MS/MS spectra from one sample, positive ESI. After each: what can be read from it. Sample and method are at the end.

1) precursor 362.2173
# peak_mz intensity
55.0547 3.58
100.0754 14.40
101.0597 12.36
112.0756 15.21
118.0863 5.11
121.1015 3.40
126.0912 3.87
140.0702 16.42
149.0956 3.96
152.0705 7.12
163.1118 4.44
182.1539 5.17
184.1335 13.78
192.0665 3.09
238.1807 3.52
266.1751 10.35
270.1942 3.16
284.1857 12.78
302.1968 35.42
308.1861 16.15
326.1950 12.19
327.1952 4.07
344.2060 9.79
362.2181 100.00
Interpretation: C17H32NO7+; most likely C17H31NO7 as [M+H]+. No structure assigned. Retention 2.6 min.
Annotated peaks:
  362.2181 precursor
  344.2060 C17H30NO6+ (loss of H2O)
  308.1861 C17H26NO4+ (loss of 3 H2O)
  302.1968 C15H28NO5+ (loss of C2H4O2)
  284.1857 C15H26NO4+ (loss of C2H6O3)
  266.1751 C15H24NO3+ (loss of C2H8O4)
  238.1807 C14H24NO2+ (loss of C3H8O5)
  184.1335 C10H18NO2+ (loss of C7H14O5)
  182.1539 C11H20NO+ (loss of C6H12O6)
  163.1118 C11H15O+ (loss of C6H17NO6)
  152.0705 C8H10NO2+
  149.0956 C10H13O+
  140.0702 C7H10NO2+
  126.0912 C7H12NO+
  121.1015 C9H13+
  118.0863 C5H12NO2+
  112.0756 C6H10NO+
  101.0597 C5H9O2+
  100.0754 C5H10NO+
  55.0547 C4H7+

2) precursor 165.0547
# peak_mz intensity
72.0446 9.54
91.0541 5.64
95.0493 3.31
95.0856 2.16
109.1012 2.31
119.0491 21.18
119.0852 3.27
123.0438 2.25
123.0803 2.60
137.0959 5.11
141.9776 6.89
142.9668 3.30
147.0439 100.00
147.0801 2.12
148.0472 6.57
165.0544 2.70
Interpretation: Composition C9H9O3+; not identified further. Class: Cinnamic acids and derivatives. Retention 2.5 min.
Annotated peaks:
  165.0544 precursor
  147.0439 C9H7O2+ (loss of H2O)
  119.0491 C8H7O+ (loss of CH2O2)
  91.0541 C7H7+ (loss of C2H2O3)

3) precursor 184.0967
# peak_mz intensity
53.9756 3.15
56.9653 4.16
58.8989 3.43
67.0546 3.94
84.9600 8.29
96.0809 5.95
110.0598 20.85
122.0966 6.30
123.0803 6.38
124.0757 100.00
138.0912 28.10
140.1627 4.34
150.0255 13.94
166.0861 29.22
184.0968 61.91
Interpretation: C9H14NO3+; most likely C9H13NO3 as [M+H]+. No structure assigned. Retention 2.4 min.
Ranked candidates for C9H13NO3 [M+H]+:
  CC1(C)OC(=O)C2C(=O)NCCC21 (7%)
  O=C(O)CC12CCCN1C(=O)CC2 (in silico) (4%)
  not listed (89%)
Annotated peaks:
  184.0968 precursor
  166.0861 C9H12NO2+ (loss of H2O)
  138.0912 C8H12NO+ (loss of CH2O2)
  124.0757 C7H10NO+ (loss of C2H4O2)
  123.0803 C8H11O+ (loss of CH3NO2)
  122.0966 C8H12N+ (loss of CH2O3)
  110.0598 C6H8NO+ (loss of C3H6O2)
  96.0809 C6H10N+ (loss of C3H4O3)

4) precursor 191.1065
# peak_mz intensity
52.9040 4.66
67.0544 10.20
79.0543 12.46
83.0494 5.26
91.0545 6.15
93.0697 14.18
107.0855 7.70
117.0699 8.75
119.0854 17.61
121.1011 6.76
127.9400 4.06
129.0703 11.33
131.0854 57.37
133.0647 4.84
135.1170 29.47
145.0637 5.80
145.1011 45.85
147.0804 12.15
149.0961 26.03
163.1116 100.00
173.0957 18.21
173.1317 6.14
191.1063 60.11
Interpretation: Composition C12H15O2+; not identified further. Retention 2.6 min.
Annotated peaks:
  191.1063 precursor
  173.0957 C12H13O+ (loss of H2O)
  163.1116 C11H15O+ (loss of CO)
  149.0961 C10H13O+ (loss of C2H2O)
  147.0804 C10H11O+ (loss of C2H4O)
  145.1011 C11H13+ (loss of CH2O2)
  135.1170 C10H15+ (loss of C2O2)
  133.0647 C9H9O+ (loss of C3H6O)
  131.0854 C10H11+ (loss of C2H4O2)
  129.0703 C10H9+ (loss of C2H6O2)
  121.1011 C9H13+ (loss of C3H2O2)
  119.0854 C9H11+ (loss of C3H4O2)
  117.0699 C9H9+ (loss of C3H6O2)
  107.0855 C8H11+ (loss of C4H4O2)
  93.0697 C7H9+ (loss of C5H6O2)
  91.0545 C7H7+ (loss of C5H8O2)
  83.0494 C5H7O+ (loss of C7H8O)
  79.0543 C6H7+ (loss of C6H8O2)
  67.0544 C5H7+ (loss of C7H8O2)

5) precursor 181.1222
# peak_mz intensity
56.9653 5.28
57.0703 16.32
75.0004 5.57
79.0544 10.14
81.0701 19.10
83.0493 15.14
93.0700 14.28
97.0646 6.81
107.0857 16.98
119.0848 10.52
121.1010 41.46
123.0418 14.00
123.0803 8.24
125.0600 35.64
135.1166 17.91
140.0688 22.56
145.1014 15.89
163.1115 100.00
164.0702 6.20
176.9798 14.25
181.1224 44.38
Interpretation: Composition C11H17O2+; not identified further. Retention 2.6 min.
Annotated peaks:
  181.1224 precursor
  163.1115 C11H15O+ (loss of H2O)
  145.1014 C11H13+ (loss of 2 H2O)
  135.1166 C10H15+ (loss of CH2O2)
  125.0600 C7H9O2+ (loss of C4H8)
  123.0803 C8H11O+ (loss of C3H6O)
  121.1010 C9H13+ (loss of C2H4O2)
  119.0848 C9H11+ (loss of C2H6O2)
  107.0857 C8H11+ (loss of C3H6O2)
  97.0646 C6H9O+ (loss of C5H8O)
  93.0700 C7H9+ (loss of C4H8O2)
  83.0493 C5H7O+ (loss of C6H10O)
  81.0701 C6H9+ (loss of C5H8O2)
  79.0544 C6H7+ (loss of C5H10O2)
  57.0703 C4H9+ (loss of C7H8O2)

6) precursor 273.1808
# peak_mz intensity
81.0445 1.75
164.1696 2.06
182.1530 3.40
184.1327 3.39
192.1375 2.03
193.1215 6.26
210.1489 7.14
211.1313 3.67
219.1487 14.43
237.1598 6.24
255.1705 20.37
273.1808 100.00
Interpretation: C13H25N2O4+; most likely C13H24N2O4 as [M+H]+. No structure assigned. Retention 2.4 min.
Annotated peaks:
  273.1808 precursor
  255.1705 C13H23N2O3+ (loss of H2O)
  237.1598 C13H21N2O2+ (loss of 2 H2O)
  219.1487 C13H19N2O+ (loss of 3 H2O)
  210.1489 C12H20NO2+ (loss of CH5NO2)
  193.1215 C12H17O2+ (loss of CH8N2O2)
  192.1375 C12H18NO+ (loss of CH7NO3)
  184.1327 C10H18NO2+ (loss of C3H7NO2)
  182.1530 C11H20NO+ (loss of C2H5NO3)
  81.0445 C4H5N2+ (loss of C9H20O4)

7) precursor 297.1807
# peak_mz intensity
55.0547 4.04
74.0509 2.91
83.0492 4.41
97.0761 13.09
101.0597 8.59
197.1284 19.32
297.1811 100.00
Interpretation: Ion formula probably C15H25N2O4+. Retention 2.0 min.
Annotated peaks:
  297.1811 precursor
  197.1284 C10H17N2O2+ (loss of C5H8O2)
  101.0597 C5H9O2+ (loss of C10H16N2O2)
  97.0761 C5H9N2+
  83.0492 C5H7O+
  55.0547 C4H7+

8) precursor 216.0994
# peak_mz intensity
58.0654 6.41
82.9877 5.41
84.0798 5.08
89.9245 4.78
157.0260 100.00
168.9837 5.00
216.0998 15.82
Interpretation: C11H15NNaO2+; most likely C11H15NO2 as [M+Na]+. No structure assigned. Retention 2.0 min.
Ranked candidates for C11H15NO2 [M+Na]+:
  Heliamine, COc1cc2c(cc1OC)CNCC2 (13%)
  not listed (87%)
Annotated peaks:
  216.0998 precursor
  157.0260 C8H6NaO2+ (loss of C3H9N)
  84.0798 C5H10N+ (loss of C6H5NaO2)
  58.0654 C3H8N+ (loss of C8H7NaO2)

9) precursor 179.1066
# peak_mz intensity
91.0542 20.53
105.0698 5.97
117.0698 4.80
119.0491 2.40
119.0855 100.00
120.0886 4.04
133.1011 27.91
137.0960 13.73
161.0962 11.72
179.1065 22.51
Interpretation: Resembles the [M+H-H2O]+ spectrum of 3-hydroxy-4,6-nonadienoic acid (CCC=CC=CC(O)CC(=O)O, m/z 153.0910); the precursor differs by +C2H2. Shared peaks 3, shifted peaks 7. That gives C11H15O2+. Reads as C2H2 more (two carbons and a double bond). The link is tentative. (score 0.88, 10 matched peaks). Retention 2.7 min.
Annotated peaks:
  179.1065 precursor
  161.0962 C11H13O+ (loss of H2O)
  137.0960 C9H13O+ (loss of C2H2O)
  133.1011 C10H13+ (loss of CH2O2)
  119.0855 C9H11+ (loss of C2H4O2)
  117.0698 C9H9+ (loss of C2H6O2)
  105.0698 C8H9+ (loss of C3H6O2)
  91.0542 C7H7+ (loss of C4H8O2)

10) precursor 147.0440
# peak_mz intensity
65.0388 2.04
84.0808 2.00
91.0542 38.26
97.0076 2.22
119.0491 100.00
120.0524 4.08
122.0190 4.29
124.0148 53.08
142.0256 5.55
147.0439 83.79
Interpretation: Composition C9H7O2+; not identified further. Retention 2.5 min.
Annotated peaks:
  147.0439 precursor
  119.0491 C8H7O+ (loss of CO)
  91.0542 C7H7+ (loss of C2O2)

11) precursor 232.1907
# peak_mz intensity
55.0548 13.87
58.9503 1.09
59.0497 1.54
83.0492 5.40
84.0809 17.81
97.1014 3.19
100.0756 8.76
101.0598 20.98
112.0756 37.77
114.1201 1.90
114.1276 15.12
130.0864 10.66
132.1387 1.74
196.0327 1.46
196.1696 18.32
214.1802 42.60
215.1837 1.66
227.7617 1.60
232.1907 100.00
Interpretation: C12H26NO3+; most likely C12H25NO3 as [M+H]+. No structure assigned. Retention 2.6 min.
Annotated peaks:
  232.1907 precursor
  214.1802 C12H24NO2+ (loss of H2O)
  196.1696 C12H22NO+ (loss of 2 H2O)
  132.1387 C7H18NO+ (loss of C5H8O2)
  130.0864 C6H12NO2+ (loss of C6H14O)
  114.1276 C7H16N+ (loss of C5H10O3)
  112.0756 C6H10NO+ (loss of C6H16O2)
  101.0598 C5H9O2+ (loss of C7H17NO)
  100.0756 C5H10NO+ (loss of C7H16O2)
  97.1014 C7H13+ (loss of C5H13NO3)
  84.0809 C5H10N+ (loss of C7H16O3)
  83.0492 C5H7O+ (loss of C7H19NO2)
  55.0548 C4H7+ (loss of C8H19NO3)

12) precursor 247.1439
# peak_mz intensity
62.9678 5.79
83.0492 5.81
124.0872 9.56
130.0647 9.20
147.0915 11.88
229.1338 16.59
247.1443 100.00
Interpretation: Composition C14H19N2O2+; not identified further. Retention 2.4 min.
Annotated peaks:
  247.1443 precursor
  229.1338 C14H17N2O+ (loss of H2O)
  147.0915 C9H11N2+ (loss of C5H8O2)
  130.0647 C9H8N+ (loss of C5H11NO2)
  83.0492 C5H7O+ (loss of C9H12N2O)

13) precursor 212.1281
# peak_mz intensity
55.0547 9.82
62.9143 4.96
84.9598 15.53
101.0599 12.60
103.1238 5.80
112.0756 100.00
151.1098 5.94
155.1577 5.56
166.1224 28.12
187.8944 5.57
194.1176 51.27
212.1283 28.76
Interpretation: Composition C11H18NO3+; not identified further. Retention 2.2 min.
Annotated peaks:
  212.1283 precursor
  194.1176 C11H16NO2+ (loss of H2O)
  166.1224 C10H16NO+ (loss of CH2O2)
  112.0756 C6H10NO+ (loss of C5H8O2)
  101.0599 C5H9O2+ (loss of C6H9NO)
  55.0547 C4H7+ (loss of C7H11NO3)

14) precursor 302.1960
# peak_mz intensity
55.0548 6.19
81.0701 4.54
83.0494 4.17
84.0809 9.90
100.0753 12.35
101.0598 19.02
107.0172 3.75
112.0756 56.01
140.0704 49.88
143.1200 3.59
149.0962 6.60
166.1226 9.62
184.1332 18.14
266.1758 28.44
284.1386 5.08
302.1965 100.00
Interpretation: C15H28NO5+; most likely C15H27NO5 as [M+H]+. No structure assigned. Retention 2.6 min.
Annotated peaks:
  302.1965 precursor
  266.1758 C15H24NO3+ (loss of 2 H2O)
  184.1332 C10H18NO2+ (loss of C5H10O3)
  166.1226 C10H16NO+ (loss of C5H12O4)
  149.0962 C10H13O+ (loss of C5H15NO4)
  140.0704 C7H10NO2+ (loss of C8H18O3)
  112.0756 C6H10NO+ (loss of C9H18O4)
  101.0598 C5H9O2+
  100.0753 C5H10NO+
  84.0809 C5H10N+
  83.0494 C5H7O+
  81.0701 C6H9+
  55.0548 C4H7+

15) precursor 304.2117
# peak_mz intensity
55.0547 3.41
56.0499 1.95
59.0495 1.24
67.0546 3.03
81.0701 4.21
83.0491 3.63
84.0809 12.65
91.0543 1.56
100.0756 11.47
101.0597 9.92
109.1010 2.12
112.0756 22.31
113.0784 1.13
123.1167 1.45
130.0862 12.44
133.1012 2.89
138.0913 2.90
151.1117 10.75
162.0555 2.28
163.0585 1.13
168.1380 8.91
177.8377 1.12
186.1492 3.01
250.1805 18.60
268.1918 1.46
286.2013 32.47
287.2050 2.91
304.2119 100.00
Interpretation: C15H30NO5+; most likely C15H29NO5 as [M+H]+. No structure assigned. Class: Fatty Acyls. Retention 2.6 min.
Ranked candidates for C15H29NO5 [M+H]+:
  O=C(O)CCCCCCCC(O)CNCCCCC(=O)O (in silico) (11%)
  not listed (89%)
Annotated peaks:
  304.2119 precursor
  286.2013 C15H28NO4+ (loss of H2O)
  250.1805 C15H24NO2+ (loss of 3 H2O)
  186.1492 C10H20NO2+ (loss of C5H10O3)
  168.1380 C10H18NO+ (loss of C5H12O4)
  151.1117 C10H15O+ (loss of C5H15NO4)
  138.0913 C8H12NO+ (loss of C7H18O4)
  133.1012 C10H13+ (loss of C5H17NO5)
  130.0862 C6H12NO2+ (loss of C9H18O3)
  123.1167 C9H15+ (loss of C6H15NO5)
  112.0756 C6H10NO+ (loss of C9H20O4)
  109.1010 C8H13+ (loss of C7H17NO5)
  101.0597 C5H9O2+
  100.0756 C5H10NO+
  91.0543 C7H7+
  84.0809 C5H10N+
  83.0491 C5H7O+
  81.0701 C6H9+
  67.0546 C5H7+
  56.0499 C3H6N+
  55.0547 C4H7+

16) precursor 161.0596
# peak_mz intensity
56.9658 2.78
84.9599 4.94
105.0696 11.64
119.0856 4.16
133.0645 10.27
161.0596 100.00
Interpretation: Composition C10H9O2+; not identified further. Retention 2.3 min.
Annotated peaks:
  161.0596 precursor
  133.0645 C9H9O+ (loss of CO)
  105.0696 C8H9+ (loss of C2O2)

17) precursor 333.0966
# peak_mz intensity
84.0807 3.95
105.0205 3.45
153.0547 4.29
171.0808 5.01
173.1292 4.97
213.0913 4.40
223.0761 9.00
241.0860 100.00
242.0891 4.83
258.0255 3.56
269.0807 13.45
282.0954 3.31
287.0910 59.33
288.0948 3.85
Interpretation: C17H17O7+; most likely C17H16O7 as [M+H]+. No structure assigned. Retention 2.6 min.
Annotated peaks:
  287.0910 C16H15O5+ (loss of CH2O2)
  269.0807 C16H13O4+ (loss of CH2O2 + H2O)
  241.0860 C15H13O3+ (loss of C2H4O4)
  223.0761 C15H11O2+ (loss of C2H6O5)
  213.0913 C14H13O2+ (loss of C3H4O5)
  171.0808 C12H11O+ (loss of C5H6O6)
  153.0547 C8H9O3+ (loss of C9H8O4)

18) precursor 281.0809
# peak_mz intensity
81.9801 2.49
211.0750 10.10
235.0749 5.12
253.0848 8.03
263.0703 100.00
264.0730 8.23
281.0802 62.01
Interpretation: C17H13O4+; most likely C17H12O4 as [M+H]+. No structure assigned. Retention 2.6 min.
Annotated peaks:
  281.0802 precursor
  263.0703 C17H11O3+ (loss of H2O)
  235.0749 C16H11O2+ (loss of CH2O2)
  211.0750 C14H11O2+ (loss of C3H2O2)

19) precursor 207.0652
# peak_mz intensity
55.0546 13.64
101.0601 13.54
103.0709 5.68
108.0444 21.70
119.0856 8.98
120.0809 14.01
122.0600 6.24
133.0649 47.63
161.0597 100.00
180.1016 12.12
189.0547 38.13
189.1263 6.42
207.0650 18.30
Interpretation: Best formula C11H10O4 as [M+H]+; not identified further. Retention 2.5 min.
Annotated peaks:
  207.0650 precursor
  189.0547 C11H9O3+ (loss of H2O)
  161.0597 C10H9O2+ (loss of CH2O2)
  133.0649 C9H9O+ (loss of C2H2O3)
  119.0856 C9H11+ (loss of C2O4)
  55.0546 C4H7+ (loss of C7H4O4)

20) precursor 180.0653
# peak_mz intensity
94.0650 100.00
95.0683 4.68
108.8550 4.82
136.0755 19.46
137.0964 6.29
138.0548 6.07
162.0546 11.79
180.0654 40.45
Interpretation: [M+H]+ of C9H9NO3: 4-Acetamidobenzoic acid, CC(=O)Nc1ccc(C(=O)O)cc1. Class: Benzene and substituted derivatives. Retention 2.0 min.
Ranked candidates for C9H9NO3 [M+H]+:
  4-Acetamidobenzoic acid, CC(=O)Nc1ccc(C(=O)O)cc1 (91%)
  not listed (9%)
Annotated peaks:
  180.0654 precursor
  162.0546 C9H8NO2+ (loss of H2O)
  138.0548 C7H8NO2+ (loss of C2H2O)
  136.0755 C8H10NO+ (loss of CO2)
  94.0650 C6H8N+ (loss of C3H2O3)

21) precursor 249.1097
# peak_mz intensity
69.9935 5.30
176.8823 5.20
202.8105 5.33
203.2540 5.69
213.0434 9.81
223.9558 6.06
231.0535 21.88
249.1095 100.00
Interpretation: Not annotated. Retention 2.6 min.

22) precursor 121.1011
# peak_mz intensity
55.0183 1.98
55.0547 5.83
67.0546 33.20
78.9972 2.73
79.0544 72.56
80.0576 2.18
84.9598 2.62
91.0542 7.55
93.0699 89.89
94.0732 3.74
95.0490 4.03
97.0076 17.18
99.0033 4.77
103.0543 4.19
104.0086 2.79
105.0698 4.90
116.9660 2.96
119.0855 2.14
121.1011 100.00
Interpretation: Composition C9H13+; not identified further. Retention 2.6 min.
Annotated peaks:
  121.1011 precursor
  105.0698 C8H9+ (loss of CH4)
  93.0699 C7H9+ (loss of C2H4)
  91.0542 C7H7+ (loss of C2H6)
  79.0544 C6H7+ (loss of C3H6)
  67.0546 C5H7+ (loss of C4H6)
  55.0547 C4H7+ (loss of C5H6)

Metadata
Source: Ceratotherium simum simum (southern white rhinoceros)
Mass spectrometer: Q Exactive
Setting: zoo
Material: feces
Extract: methanol-water (1:1)
Method: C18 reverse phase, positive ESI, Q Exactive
Sex: female
Health: healthy
Latitude and longitude as deposited: 32.88 N, 117.23 W
Study: SD Zoo - Rhino fecal samples 2019
Repository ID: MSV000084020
